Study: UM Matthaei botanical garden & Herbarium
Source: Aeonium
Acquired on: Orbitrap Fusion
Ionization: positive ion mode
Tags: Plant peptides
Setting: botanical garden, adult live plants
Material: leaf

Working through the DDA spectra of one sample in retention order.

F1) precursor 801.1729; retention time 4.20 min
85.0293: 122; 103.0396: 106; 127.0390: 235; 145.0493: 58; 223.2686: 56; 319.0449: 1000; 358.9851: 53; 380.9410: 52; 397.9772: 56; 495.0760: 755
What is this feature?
Assigned ions: 495.0760 C21H19O14+, 319.0449 C15H11O8+, 145.0493 C6H9O4+, 127.0390 C6H7O3+, 103.0396 C4H7O3+, 85.0293 C4H5O2+. Likely formula C33H36O23 ([M+H]+, ion C33H37O23+). Likely class: Flavonoids.
Possible structures for C33H36O23 [M+H]+ (probability): CC(O)(CC(=O)O)CC(=O)OCC1OC(Oc2cc3oc(-c4cc(O)c(O)c(OC5OC(C(=O)O)C(O)C(O)C5O)c4)cc(=O)c3c(O)c2O)C(O)C(O)C1O (in silico) 0.11 | none of these 0.89

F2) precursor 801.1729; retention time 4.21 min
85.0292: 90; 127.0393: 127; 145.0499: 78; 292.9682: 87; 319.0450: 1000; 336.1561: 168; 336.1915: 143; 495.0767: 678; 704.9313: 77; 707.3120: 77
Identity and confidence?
Main product ions: 495.0767 C21H19O14+, 319.0450 C15H11O8+, 145.0499 C6H9O4+, 127.0393 C6H7O3+, 85.0292 C4H5O2+. Likely formula C33H36O23 ([M+H]+, ion C33H37O23+). Likely class: Flavonoids.
Possible structures for C33H36O23 [M+H]+ (probability): CC(O)(CC(=O)O)CC(=O)OCC1OC(Oc2cc3oc(-c4cc(O)c(O)c(OC5OC(C(=O)O)C(O)C(O)C5O)c4)cc(=O)c3c(O)c2O)C(O)C(O)C1O (in silico) 0.11 | none of these 0.89

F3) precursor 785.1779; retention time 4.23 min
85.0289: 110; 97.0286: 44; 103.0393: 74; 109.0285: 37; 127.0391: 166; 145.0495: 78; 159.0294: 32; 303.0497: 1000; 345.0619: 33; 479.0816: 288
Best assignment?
Fragments: 479.0816 C21H19O13+, 303.0497 C15H11O7+, 145.0495 C6H9O4+, 127.0391 C6H7O3+, 103.0393 C4H7O3+, 85.0289 C4H5O2+. Likely formula C33H36O22 ([M+H]+, ion C33H37O22+). Likely class: Flavonoids.

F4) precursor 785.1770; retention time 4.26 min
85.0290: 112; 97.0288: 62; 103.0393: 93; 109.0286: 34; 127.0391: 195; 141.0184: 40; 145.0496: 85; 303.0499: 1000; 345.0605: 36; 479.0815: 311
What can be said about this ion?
Fragment formulas: 479.0815 C21H19O13+, 303.0499 C15H11O7+, 145.0496 C6H9O4+, 127.0391 C6H7O3+, 103.0393 C4H7O3+, 85.0290 C4H5O2+. Likely formula C33H36O22 ([M+H]+, ion C33H37O22+). Likely class: Flavonoids.

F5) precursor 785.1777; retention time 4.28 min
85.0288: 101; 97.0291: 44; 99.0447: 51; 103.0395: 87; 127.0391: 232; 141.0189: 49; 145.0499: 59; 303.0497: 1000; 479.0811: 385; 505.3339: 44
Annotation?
Main product ions: 479.0811 C21H19O13+, 303.0497 C15H11O7+, 145.0499 C6H9O4+, 127.0391 C6H7O3+, 103.0395 C4H7O3+, 85.0288 C4H5O2+. Likely formula C33H36O22 ([M+H]+, ion C33H37O22+). Likely class: Flavonoids.

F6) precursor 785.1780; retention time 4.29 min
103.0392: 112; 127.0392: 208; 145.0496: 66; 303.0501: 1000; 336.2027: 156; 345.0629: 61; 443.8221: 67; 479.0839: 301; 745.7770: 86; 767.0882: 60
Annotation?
Assigned ions: 479.0839 C21H19O13+, 303.0501 C15H11O7+, 145.0496 C6H9O4+, 127.0392 C6H7O3+, 103.0392 C4H7O3+. Likely formula C33H36O22 ([M+H]+, ion C33H37O22+). Likely class: Flavonoids.

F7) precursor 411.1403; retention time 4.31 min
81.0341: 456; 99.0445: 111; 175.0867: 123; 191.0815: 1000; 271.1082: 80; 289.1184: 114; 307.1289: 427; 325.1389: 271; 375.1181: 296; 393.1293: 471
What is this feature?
Peaks explained: 393.1293 C18H21N2O8+, 191.0815 C10H11N2O2+. Likely formula C18H22N2O9 ([M+H]+, ion C18H23N2O9+). Likely class: Diazanaphthalenes.
Possible structures for C18H22N2O9 [M+H]+ (probability): Cc1cc2[nH]c(=O)c(=O)n(CC(O)C(O)C(O)COC(=O)CC(=O)O)c2cc1C (in silico) 0.19 | none of these 0.81

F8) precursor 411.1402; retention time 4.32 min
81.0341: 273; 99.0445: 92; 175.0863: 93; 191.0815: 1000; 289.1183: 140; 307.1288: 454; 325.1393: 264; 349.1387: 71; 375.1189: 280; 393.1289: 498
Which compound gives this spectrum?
Likely formula C18H22N2O9 ([M+H]+, ion C18H23N2O9+). Likely class: Diazanaphthalenes.
Possible structures for C18H22N2O9 [M+H]+ (probability): Cc1cc2[nH]c(=O)c(=O)n(CC(O)C(O)C(O)COC(=O)CC(=O)O)c2cc1C (in silico) 0.19 | none of these 0.81

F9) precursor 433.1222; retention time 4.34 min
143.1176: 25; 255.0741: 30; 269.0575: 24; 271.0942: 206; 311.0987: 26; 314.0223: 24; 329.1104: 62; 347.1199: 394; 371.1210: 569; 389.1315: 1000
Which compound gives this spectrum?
Likely formula C18H22N2O9 ([M+Na]+, ion C18H22N2NaO9+). Likely class: Diazanaphthalenes. This ion alone may not settle the call.

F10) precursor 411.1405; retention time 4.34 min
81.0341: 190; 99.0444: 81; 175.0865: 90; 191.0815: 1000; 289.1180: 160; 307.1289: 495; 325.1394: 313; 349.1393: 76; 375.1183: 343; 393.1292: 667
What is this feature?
Fragment formulas: 393.1292 C18H21N2O8+, 375.1183 C18H19N2O7+, 325.1394 C15H21N2O6+, 307.1289 C15H19N2O5+, 191.0815 C10H11N2O2+, 81.0341 C5H5O+. Likely formula C18H22N2O9 ([M+H]+, ion C18H23N2O9+). Likely class: Diazanaphthalenes.
Possible structures for C18H22N2O9 [M+H]+ (probability): Cc1cc2[nH]c(=O)c(=O)n(CC(O)C(O)C(O)COC(=O)CC(=O)O)c2cc1C (in silico) 0.19 | none of these 0.81

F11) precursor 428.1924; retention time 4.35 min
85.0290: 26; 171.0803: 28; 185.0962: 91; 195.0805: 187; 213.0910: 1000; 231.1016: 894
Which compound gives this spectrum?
Main product ions: 231.1016 C14H15O3+, 213.0910 C14H13O2+. Likely formula C20H26O9 ([M+NH4]+, ion C20H30NO9+).

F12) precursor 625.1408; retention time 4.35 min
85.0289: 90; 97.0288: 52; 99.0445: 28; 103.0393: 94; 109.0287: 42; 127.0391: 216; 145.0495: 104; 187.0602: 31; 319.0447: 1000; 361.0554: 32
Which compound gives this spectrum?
Fragment formulas: 319.0447 C15H11O8+, 145.0495 C6H9O4+, 127.0391 C6H7O3+. Likely formula C27H28O17 ([M+H]+, ion C27H29O17+).

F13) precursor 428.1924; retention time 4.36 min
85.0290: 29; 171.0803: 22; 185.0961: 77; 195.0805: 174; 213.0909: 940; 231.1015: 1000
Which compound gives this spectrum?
Fragments: 231.1015 C14H15O3+, 213.0909 C14H13O2+, 195.0805 C14H11O+. Likely formula C20H26O9 ([M+NH4]+, ion C20H30NO9+).

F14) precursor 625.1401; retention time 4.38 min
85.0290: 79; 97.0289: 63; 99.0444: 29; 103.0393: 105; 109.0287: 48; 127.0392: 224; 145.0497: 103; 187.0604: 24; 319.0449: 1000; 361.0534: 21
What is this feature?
Fragment formulas: 319.0449 C15H11O8+, 127.0392 C6H7O3+. Composition C27H29O17+; not identified further.

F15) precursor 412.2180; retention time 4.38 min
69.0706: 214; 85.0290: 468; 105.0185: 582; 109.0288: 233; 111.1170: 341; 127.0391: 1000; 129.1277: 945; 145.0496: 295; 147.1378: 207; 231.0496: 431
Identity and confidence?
Assigned ions: 129.1277 C8H17O+, 127.0391 C6H7O3+, 105.0185 C3H5O4+, 85.0290 C4H5O2+. Likely formula C17H30O10 ([M+NH4]+, ion C17H34NO10+). Likely class: Fatty Acyls.

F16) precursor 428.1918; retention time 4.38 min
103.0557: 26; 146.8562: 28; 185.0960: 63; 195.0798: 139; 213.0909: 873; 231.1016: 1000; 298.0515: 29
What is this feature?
Main product ions: 231.1016 C14H15O3+, 213.0909 C14H13O2+, 195.0798 C14H11O+, 185.0960 C13H13O+. Likely formula C20H26O9 ([M+NH4]+, ion C20H30NO9+).

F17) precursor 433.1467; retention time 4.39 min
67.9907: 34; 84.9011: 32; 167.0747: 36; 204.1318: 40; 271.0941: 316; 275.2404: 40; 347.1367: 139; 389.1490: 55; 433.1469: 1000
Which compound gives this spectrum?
Unknown.

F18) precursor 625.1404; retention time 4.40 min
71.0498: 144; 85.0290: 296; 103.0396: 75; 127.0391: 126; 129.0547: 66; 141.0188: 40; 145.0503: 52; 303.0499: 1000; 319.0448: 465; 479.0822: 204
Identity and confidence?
Main product ions: 479.0822 C21H19O13+, 319.0448 C15H11O8+, 303.0499 C15H11O7+, 85.0290 C4H5O2+. Likely formula C27H28O17 ([M+H]+, ion C27H29O17+). Likely class: Flavonoids.

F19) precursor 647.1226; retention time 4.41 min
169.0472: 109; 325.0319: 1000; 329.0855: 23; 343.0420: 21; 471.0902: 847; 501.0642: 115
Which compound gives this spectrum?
Assigned ions: 501.0642 C21H18NaO13+, 325.0319 C15H10NaO7+, 169.0472 C6H10NaO4+. Likely formula C27H28O17 ([M+Na]+, ion C27H28NaO17+). Likely class: Flavonoids.
Possible structures for C27H28O17 [M+Na]+ (probability): Quercetin 7-glucuronide 3-rhamnoside, CC1OC(Oc2c(-c3ccc(O)c(O)c3)oc3cc(OC4OC(C(=O)O)C(O)C(O)C4O)cc(O)c3c2=O)C(O)C(O)C1O 0.13 | none of these 0.87

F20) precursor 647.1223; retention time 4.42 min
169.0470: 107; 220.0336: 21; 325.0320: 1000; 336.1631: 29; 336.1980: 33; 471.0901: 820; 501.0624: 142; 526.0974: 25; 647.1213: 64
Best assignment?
Assigned ions: 501.0624 C21H18NaO13+, 471.0901 C21H20NaO11+, 325.0320 C15H10NaO7+, 169.0470 C6H10NaO4+. Likely formula C27H28O17 ([M+Na]+, ion C27H28NaO17+). Likely class: Flavonoids.
Possible structures for C27H28O17 [M+Na]+ (probability): Quercetin 7-glucuronide 3-rhamnoside, CC1OC(Oc2c(-c3ccc(O)c(O)c3)oc3cc(OC4OC(C(=O)O)C(O)C(O)C4O)cc(O)c3c2=O)C(O)C(O)C1O 0.13 | none of these 0.87

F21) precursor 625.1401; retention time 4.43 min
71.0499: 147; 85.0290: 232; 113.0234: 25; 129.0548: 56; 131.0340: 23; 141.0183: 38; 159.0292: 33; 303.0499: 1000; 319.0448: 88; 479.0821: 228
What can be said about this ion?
Fragment formulas: 479.0821 C21H19O13+, 303.0499 C15H11O7+, 85.0290 C4H5O2+, 71.0499 C4H7O+. Likely formula C27H28O17 ([M+H]+, ion C27H29O17+). Likely class: Flavonoids.

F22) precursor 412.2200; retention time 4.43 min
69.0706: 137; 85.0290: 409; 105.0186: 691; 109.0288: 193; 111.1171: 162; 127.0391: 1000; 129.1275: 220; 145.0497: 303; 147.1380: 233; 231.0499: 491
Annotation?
Peaks explained: 127.0391 C6H7O3+, 105.0186 C3H5O4+. Likely formula C17H30O10 ([M+NH4]+, ion C17H34NO10+). Likely class: Fatty Acyls.

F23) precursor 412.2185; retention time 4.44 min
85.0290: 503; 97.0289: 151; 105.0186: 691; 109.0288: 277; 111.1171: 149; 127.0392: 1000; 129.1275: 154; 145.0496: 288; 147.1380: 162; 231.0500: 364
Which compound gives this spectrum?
Assigned ions: 127.0392 C6H7O3+, 105.0186 C3H5O4+, 85.0290 C4H5O2+. Likely formula C17H30O10 ([M+NH4]+, ion C17H34NO10+). Likely class: Fatty Acyls.

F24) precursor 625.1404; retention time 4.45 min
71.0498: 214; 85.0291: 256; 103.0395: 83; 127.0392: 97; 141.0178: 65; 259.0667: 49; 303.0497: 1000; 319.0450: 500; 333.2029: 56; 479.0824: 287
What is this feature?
Main product ions: 319.0450 C15H11O8+, 303.0497 C15H11O7+. Likely formula C27H28O17 ([M+H]+, ion C27H29O17+). Likely class: Flavonoids.

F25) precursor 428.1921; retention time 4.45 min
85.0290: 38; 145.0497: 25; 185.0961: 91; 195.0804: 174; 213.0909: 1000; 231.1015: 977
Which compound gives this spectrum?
Fragments: 231.1015 C14H15O3+, 213.0909 C14H13O2+. Likely formula C20H26O9 ([M+NH4]+, ion C20H30NO9+).

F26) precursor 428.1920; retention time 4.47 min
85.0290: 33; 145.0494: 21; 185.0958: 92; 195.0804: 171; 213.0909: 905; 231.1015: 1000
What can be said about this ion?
Likely formula C20H26O9 ([M+NH4]+, ion C20H30NO9+).

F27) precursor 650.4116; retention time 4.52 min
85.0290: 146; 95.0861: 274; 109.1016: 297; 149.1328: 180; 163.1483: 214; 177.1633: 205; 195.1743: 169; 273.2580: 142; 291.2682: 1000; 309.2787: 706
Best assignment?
Assigned ions: 309.2787 C20H37O2+, 291.2682 C20H35O+, 109.1016 C8H13+, 95.0861 C7H11+. Likely formula C32H56O12 ([M+NH4]+, ion C32H60NO12+). Likely class: Prenol lipids.

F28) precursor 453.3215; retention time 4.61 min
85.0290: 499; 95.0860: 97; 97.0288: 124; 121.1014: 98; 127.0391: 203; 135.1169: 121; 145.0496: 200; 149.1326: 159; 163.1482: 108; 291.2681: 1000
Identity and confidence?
Main product ions: 291.2681 C20H35O+, 127.0391 C6H7O3+, 85.0290 C4H5O2+. Tentative composition C26H45O6+.

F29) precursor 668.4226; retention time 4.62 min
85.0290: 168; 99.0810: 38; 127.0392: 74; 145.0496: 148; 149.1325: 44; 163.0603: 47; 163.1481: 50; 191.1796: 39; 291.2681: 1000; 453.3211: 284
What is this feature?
Peaks explained: 291.2681 C20H35O+, 145.0496 C6H9O4+, 127.0392 C6H7O3+, 85.0290 C4H5O2+. Likely formula C32H58O13 ([M+NH4]+, ion C32H62NO13+).

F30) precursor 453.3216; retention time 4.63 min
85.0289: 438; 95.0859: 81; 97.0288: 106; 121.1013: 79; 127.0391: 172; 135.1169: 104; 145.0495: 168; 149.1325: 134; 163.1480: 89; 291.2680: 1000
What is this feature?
Main product ions: 291.2680 C20H35O+, 149.1325 C11H17+, 145.0495 C6H9O4+, 127.0391 C6H7O3+, 97.0288 C5H5O2+, 85.0289 C4H5O2+. Tentative composition C26H45O6+.
